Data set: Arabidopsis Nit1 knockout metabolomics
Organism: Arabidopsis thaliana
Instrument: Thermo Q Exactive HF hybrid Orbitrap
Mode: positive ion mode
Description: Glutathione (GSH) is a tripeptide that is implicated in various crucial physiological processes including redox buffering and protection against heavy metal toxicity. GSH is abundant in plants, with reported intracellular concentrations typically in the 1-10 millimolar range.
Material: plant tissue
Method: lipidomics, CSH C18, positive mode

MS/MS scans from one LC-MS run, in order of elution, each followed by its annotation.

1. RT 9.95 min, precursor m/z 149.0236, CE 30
93.0335 3 C6H5O+ (loss of C2O2)
111.0441 1
121.0285 24 C7H5O2+ (loss of CO)
121.0396 6
149.0235 100 C8H5O3+ (precursor)
ID: The ion is C8H5O3+. (p = 1.00)

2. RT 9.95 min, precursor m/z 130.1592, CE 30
70.8805 1
74.0966 10 C4H12N+ (loss of C4H8)
86.0970 1
88.1123 54 C5H14N+ (loss of C3H6)
130.1592 100 C8H20N+ (precursor)
ID: The ion is C8H20N+. Likely class: Organonitrogen compounds. (p = 1.00)

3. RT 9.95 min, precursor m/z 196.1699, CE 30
81.0698 1 C6H9+
84.0447 1 C4H6NO+
95.0858 1 C7H11+
196.1699 100 C12H22NO+ (precursor)
ID: The ion is C12H22NO+. (p = 1.00)

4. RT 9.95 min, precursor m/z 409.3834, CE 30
79.0543 9 C6H7+
81.0700 62 C6H9+
83.0856 23 C6H11+
93.0700 35 C7H9+
95.0857 92 C7H11+
97.1013 15 C7H13+
105.0700 15 C8H9+
107.0857 58 C8H11+
109.1014 100 C8H13+
111.1167 7 C8H15+
119.0858 22 C9H11+
121.1014 56
123.1170 43 C9H15+
133.1012 24 C10H13+
135.1170 55 C10H15+
137.1329 18 C10H17+
147.1170 30 C11H15+
149.1328 72 C11H17+
159.1175 7 C12H15+
161.1327 23 C12H17+
163.1483 32 C12H19+
173.1328 7 C13H17+
175.1481 21 C13H19+
177.1640 24 C13H21+
187.1478 10 C14H19+
189.1644 22 C14H21+
191.1797 34 C14H23+
203.1797 44 C15H23+
205.1958 15 C15H25+
215.1796 6 C16H23+
217.1951 34 C16H25+
231.2107 11 C17H27+
245.2272 8 C18H29+
271.2429 6 C20H31+
299.2742 8 C22H35+
409.3835 78 C30H49+ (precursor)
ID: The ion is C30H49+. (p = 1.00)

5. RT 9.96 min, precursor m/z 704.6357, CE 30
81.0700 42 C6H9+
83.0858 14 C6H11+
93.0700 18 C7H9+
95.0857 65 C7H11+
97.1015 11 C7H13+
105.0700 10 C8H9+
107.0856 40 C8H11+
109.1013 76 C8H13+
111.1169 7 C8H15+
119.0856 11 C9H11+
121.1015 40
123.1170 35 C9H15+
133.1013 19 C10H13+
135.1170 46 C10H15+
137.1321 10 C10H17+
147.1170 26 C11H15+
149.1328 61 C11H17+
161.1327 16 C12H17+
163.1484 31 C12H19+
175.1479 19 C13H19+
177.1640 33 C13H21+
189.1635 23 C14H21+
191.1798 50 C14H23+
201.1639 7 C15H21+
203.1798 76 C15H23+
205.1953 33 C15H25+
215.1798 7 C16H23+
216.9368 6
217.1955 37 C16H25+
219.2111 10 C16H27+
231.2108 12 C17H27+
271.2407 8
285.2584 9 C21H33+
299.2726 12
327.3047 8 C24H39+
409.3833 100 C30H49+
ID: Likely formula C48H78O2 ([M+NH4]+, ion C48H82NO2+). (p = 0.91).
Structure candidates for C48H78O2 [M+NH4]+, most likely first: CCC=CCC=CCC=CCCCCCCCC(=O)OC1CCC23CC24CCC2(C)C(C(C)CCC=C(C)C)CCC2(C)C4CCC3C1(C)C, p=0.11 | C=C(C)C1CCC2(C)CCC3(C)C(CCC4C5(C)CCC(OC(=O)CCCCCCCC=CCC=CCC=CCC)C(C)(C)C5CCC43C)C12, p=0.11 | CCC=CCC=CCC=CCCCCCCCC(=O)OC1CCC2(C)C3=C(CCC2C1(C)C)C1(C)CCC(C(C)CCC=C(C)C)C1(C)CC3, p=0.08 | not listed, p=0.70

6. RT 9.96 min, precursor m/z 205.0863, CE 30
121.0286 2
149.0235 100 C8H5O3+ (loss of C4H8)
ID: The ion is C12H13O3+. (p = 0.96)

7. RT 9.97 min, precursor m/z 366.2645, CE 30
88.0757 1
88.1123 100 C5H14N+
218.0836 1
218.1055 1
259.9534 1
278.9809 1
ID: Tentative composition C21H36NO4+. (p = 0.74)

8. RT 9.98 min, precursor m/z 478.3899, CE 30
72.9942 1
81.0702 3
87.0124 1
88.1123 100 C5H14N+
95.0860 3
109.1016 5 C8H13+
121.1017 2
137.1321 1
149.1321 2
219.1903 3
ID: The ion is C29H52NO4+. (p = 0.99)

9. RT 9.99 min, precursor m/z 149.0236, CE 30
93.0336 3 C6H5O+ (loss of C2O2)
111.0445 1
121.0285 25 C7H5O2+ (loss of CO)
121.0395 6
149.0236 100 C8H5O3+ (precursor)
ID: The ion is C8H5O3+. (p = 1.00)

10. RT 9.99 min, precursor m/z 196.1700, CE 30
81.0698 1 C6H9+
84.0446 1 C4H6NO+
95.0856 1 C7H11+
196.1699 100 C12H22NO+ (precursor)
ID: The ion is C12H22NO+. (p = 1.00)

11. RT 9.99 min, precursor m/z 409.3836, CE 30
79.0542 7 C6H7+
81.0700 57 C6H9+
83.0856 18 C6H11+
93.0700 23 C7H9+
95.0857 88 C7H11+
97.1014 15 C7H13+
105.0699 13 C8H9+
107.0857 49 C8H11+
109.1014 94 C8H13+
111.1167 8 C8H15+
119.0857 22 C9H11+
121.1014 54
123.1169 45 C9H15+
133.1012 21 C10H13+
135.1170 55 C10H15+
137.1328 16 C10H17+
147.1171 27 C11H15+
149.1328 62 C11H17+
161.1325 19 C12H17+
163.1482 38 C12H19+
173.1327 8 C13H17+
175.1489 20 C13H19+
177.1638 27 C13H21+
187.1479 8 C14H19+
189.1639 20 C14H21+
191.1797 41 C14H23+
203.1797 46 C15H23+
205.1954 18 C15H25+
217.1956 34 C16H25+
229.1956 8 C17H25+
231.2112 12 C17H27+
243.2115 7 C18H27+
245.2263 6 C18H29+
257.2261 9 C19H29+
285.2576 7 C21H33+
409.3835 100 C30H49+ (precursor)
ID: The ion is C30H49+. (p = 1.00)

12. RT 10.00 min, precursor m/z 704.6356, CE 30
81.0701 37 C6H9+
83.0860 13 C6H11+
93.0701 17 C7H9+
95.0857 56 C7H11+
97.1015 10 C7H13+
105.0703 9 C8H9+
107.0858 29 C8H11+
109.1013 67 C8H13+
119.0855 11 C9H11+
121.1013 36
123.1169 31 C9H15+
133.1013 12 C10H13+
135.1171 37 C10H15+
137.1331 12 C10H17+
147.1169 20 C11H15+
149.1327 43 C11H17+
161.1328 14 C12H17+
163.1488 26 C12H19+
175.1488 15 C13H19+
177.1641 26 C13H21+
187.1489 7 C14H19+
189.1641 19 C14H21+
191.1798 42 C14H23+
201.1643 7 C15H21+
203.1798 63 C15H23+
205.1958 28 C15H25+
217.1954 34 C16H25+
219.2119 10 C16H27+
229.1957 7 C17H25+
231.2127 12
243.2111 7 C18H27+
245.2270 7 C18H29+
285.2586 9 C21H33+
299.2741 9 C22H35+
327.3043 13 C24H39+
409.3834 100 C30H49+
ID: Likely formula C48H78O2 ([M+NH4]+, ion C48H82NO2+). (p = 0.91).
Structure candidates for C48H78O2 [M+NH4]+, most likely first: CCC=CCC=CCC=CCCCCCCCC(=O)OC1CCC23CC24CCC2(C)C(C(C)CCC=C(C)C)CCC2(C)C4CCC3C1(C)C, p=0.11 | C=C(C)C1CCC2(C)CCC3(C)C(CCC4C5(C)CCC(OC(=O)CCCCCCCC=CCC=CCC=CCC)C(C)(C)C5CCC43C)C12, p=0.11 | CCC=CCC=CCC=CCCCCCCCC(=O)OC1CCC2(C)C3=C(CCC2C1(C)C)C1(C)CCC(C(C)CCC=C(C)C)C1(C)CC3, p=0.08 | not listed, p=0.70

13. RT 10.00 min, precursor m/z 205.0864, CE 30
121.0287 2
149.0235 100 C8H5O3+ (loss of C4H8)
ID: The ion is C12H13O3+. (p = 0.96)

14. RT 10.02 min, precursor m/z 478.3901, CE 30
81.0700 7 C6H9+
88.1122 100 C5H14N+
95.0857 5 C7H11+
107.0860 1
109.1013 5 C8H13+
110.1044 1
121.1016 1
123.1175 1
219.9243 2
234.0341 1
ID: The ion is C29H52NO4+. (p = 0.99)

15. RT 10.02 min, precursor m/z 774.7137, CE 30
79.0542 8 C6H7+
81.0700 100 C6H9+
83.0856 13 C6H11+
91.0544 4 C7H7+
93.0700 28 C7H9+
95.0856 56 C7H11+
97.1015 4 C7H13+
105.0703 7 C8H9+
107.0857 30 C8H11+
109.1014 62 C8H13+
119.0859 8 C9H11+
121.1016 46
123.1170 27 C9H15+
133.1011 8 C10H13+
135.1171 21 C10H15+
137.1326 19 C10H17+
145.1013 4
147.1169 17 C11H15+
149.0213 4
149.1326 31 C11H17+
159.1163 8 C12H15+
161.1327 9 C12H17+
163.1486 16 C12H19+
173.1323 6 C13H17+
175.1488 14 C13H19+
177.1641 6 C13H21+
187.1484 4 C14H19+
189.1644 8 C14H21+
201.1643 6 C15H21+
203.1802 16 C15H23+
229.1963 5 C17H25+
257.2288 4
259.2407 4
303.1390 4
304.2232 7
477.4450 5 C35H57+
ID: Likely formula C53H88O2 ([M+NH4]+, ion C53H92NO2+). (p = 0.92)

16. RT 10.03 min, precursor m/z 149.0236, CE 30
93.0336 2 C6H5O+ (loss of C2O2)
111.0441 1
121.0285 25 C7H5O2+ (loss of CO)
121.0394 5
149.0235 100 C8H5O3+ (precursor)
ID: The ion is C8H5O3+. (p = 1.00)

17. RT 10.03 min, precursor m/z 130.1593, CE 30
74.0965 11 C4H12N+ (loss of C4H8)
86.0966 2
88.1123 58 C5H14N+ (loss of C3H6)
130.1592 100 C8H20N+ (precursor)
ID: The ion is C8H20N+. (p = 1.00)

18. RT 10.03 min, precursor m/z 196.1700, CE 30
81.0701 1 C6H9+
84.0446 1 C4H6NO+
95.0858 1 C7H11+
196.1698 100 C12H22NO+ (precursor)
ID: The ion is C12H22NO+. (p = 1.00)
